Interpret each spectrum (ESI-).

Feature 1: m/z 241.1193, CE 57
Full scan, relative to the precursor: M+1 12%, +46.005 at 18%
80.9161   14
82.0291   16 C4H4NO-
141.1026   8 C7H13N2O-
197.1294   49 C10H17N2O2-
241.1194   100 C11H17N2O4- (precursor)
ID: Ion C11H17N2O4-, likely [M-H]- of C11H18N2O4; structure open. Class: Carboxylic acids and derivatives. Estimated probability 0.99. RT = 85 s.
Structure candidates for C11H18N2O4 [M-H]-, most likely first: Pyroglutamylleucine, CC(C)CC(NC(=O)C1CCC(=O)N1)C(=O)O 0.29; PyroglutamylIsoleucine, CCC(C)C(NC(=O)C1CCC(=O)N1)C(=O)O 0.11; other 0.60

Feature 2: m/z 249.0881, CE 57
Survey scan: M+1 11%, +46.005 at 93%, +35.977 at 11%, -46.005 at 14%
83.0239   8 C3H3N2O-
99.0191   12 C3H3N2O2-
110.0111   10
111.0194   9 C4H3N2O2-
113.0346   38 C4H5N2O2-
119.0492   34 C8H7O-
134.8575   7
191.1064   8
219.0771   100 C11H11N2O3-
246.8882   9
ID: Composition C12H13N2O4-; not identified further. Estimated probability 0.99. RT = 86 s

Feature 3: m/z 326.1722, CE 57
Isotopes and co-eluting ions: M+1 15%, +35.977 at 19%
80.0737   7
93.1179   7
116.0707   62 C5H10NO2-
136.8721   8
166.0867   12 C9H12NO2-
209.0923   16 C10H13N2O3-
326.1719   100 C15H24N3O5- (precursor)
ID: Composition C15H24N3O5-; not identified further. Estimated probability 0.95. RT = 86 s

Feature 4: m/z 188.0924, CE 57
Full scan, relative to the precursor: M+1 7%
54.9274   4
72.0447   5 C3H6NO-
74.0236   3
86.0602   100 C4H8NO-
97.0401   3
99.9250   11
100.0399   7 C4H6NO2-
112.0761   7 C6H10NO-
115.9206   6
116.0500   4 C8H6N-
116.0705   4
118.0501   51 C4H8NO3-
126.0562   5 C6H8NO2-
144.0666   5 C6H10NO3-
144.1025   10 C7H14NO2-
160.0677   3
170.0818   28 C8H12NO3-
188.0924   63 C8H14NO4- (precursor)
ID: Ion C8H14NO4-, likely [M-H]- of C8H15NO4; structure open. Estimated probability 0.99. RT = 86 s.
Structure candidates for C8H15NO4 [M-H]-, most likely first: 2 -(Butylamido)-4-hydroxybutanoic acid, CCCC(=O)NC(CCO)C(=O)O 0.20; 4-hydroxy-2-(2-methylpropanoylamino)butanoic acid, CC(C)C(=O)NC(CCO)C(=O)O (in silico) 0.03; other 0.77

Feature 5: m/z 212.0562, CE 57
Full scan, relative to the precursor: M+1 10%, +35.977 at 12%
64.9693   3
84.0164   3
96.0450   3
106.8477   3
107.0370   6
108.0445   47 C6H6NO-
115.0237   3
129.0049   3
146.0967   4
150.0549   5 C8H8NO2-
152.0346   100 C7H6NO3-
212.0552   14 C9H10NO5- (precursor)
ID: Composition C9H10NO5-; not identified further. Estimated probability 0.99. RT = 86 s

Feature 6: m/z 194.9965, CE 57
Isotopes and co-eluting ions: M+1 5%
79.9566   3
80.9643   100 HO3S-
130.9919   8
194.9962   49 C5H7O6S- (precursor)
ID: Ion C5H7O6S-, likely [M-H]- of C5H8O6S; structure open. Estimated probability 0.99. RT = 87 s.
Structure candidates for C5H8O6S [M-H]-, most likely first: O=C(O)C(=O)CCCS(=O)(=O)O (in silico) 0.07; 2-oxo-4-sulfopentanoic acid, CC(CC(=O)C(=O)O)S(=O)(=O)O 0.05; COC(=O)C(=O)CCS(=O)(=O)O (in silico) 0.03; other 0.85

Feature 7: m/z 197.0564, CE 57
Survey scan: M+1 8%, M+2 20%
82.0288   12 C4H4NO-
82.9600   14
98.0235   7 C4H4NO2-
125.0350   37 C5H5N2O2-
125.0708   16 C6H9N2O-
128.9958   7
131.9724   5
137.0347   25 C6H5N2O2-
138.0423   13
141.1036   5
153.0662   100 C7H9N2O2-
179.0452   11 C8H7N2O3-
195.0118   7
197.0564   49 C8H9N2O4- (precursor)
ID: Composition C8H9N2O4-; not identified further. Estimated probability 1.00. RT = 87 s

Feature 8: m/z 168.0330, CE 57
79.9565   30
95.9513   9
96.9593   100 HO4S-
108.0446   4
168.0331   63 C4H10NO4S- (precursor)
ID: Ion C4H10NO4S-, likely [M-H]- of C4H11NO4S; structure open. Estimated probability 1.00. RT = 87 s.
Structure candidates for C4H11NO4S [M-H]-, most likely first: [2-(dimethylamino)ethoxy]sulfonic acid, CN(C)CCOS(=O)(=O)O 0.18; 2-(ethylamino)ethyl hydrogen sulfate, CCNCCOS(=O)(=O)O 0.07; (2-amino-2-methylpropyl) hydrogen sulfate, CC(C)(N)COS(=O)(=O)O 0.03; other 0.72

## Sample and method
MS platform: Thermo Q Exactive HF hybrid Orbitrap
Material: bacterial growth medium
Treatment: Dextromethorphanhydrobromidemonohydrate
Run type: medium control
Dose: 20 µM
Medium: Brain Heart Infusion
Run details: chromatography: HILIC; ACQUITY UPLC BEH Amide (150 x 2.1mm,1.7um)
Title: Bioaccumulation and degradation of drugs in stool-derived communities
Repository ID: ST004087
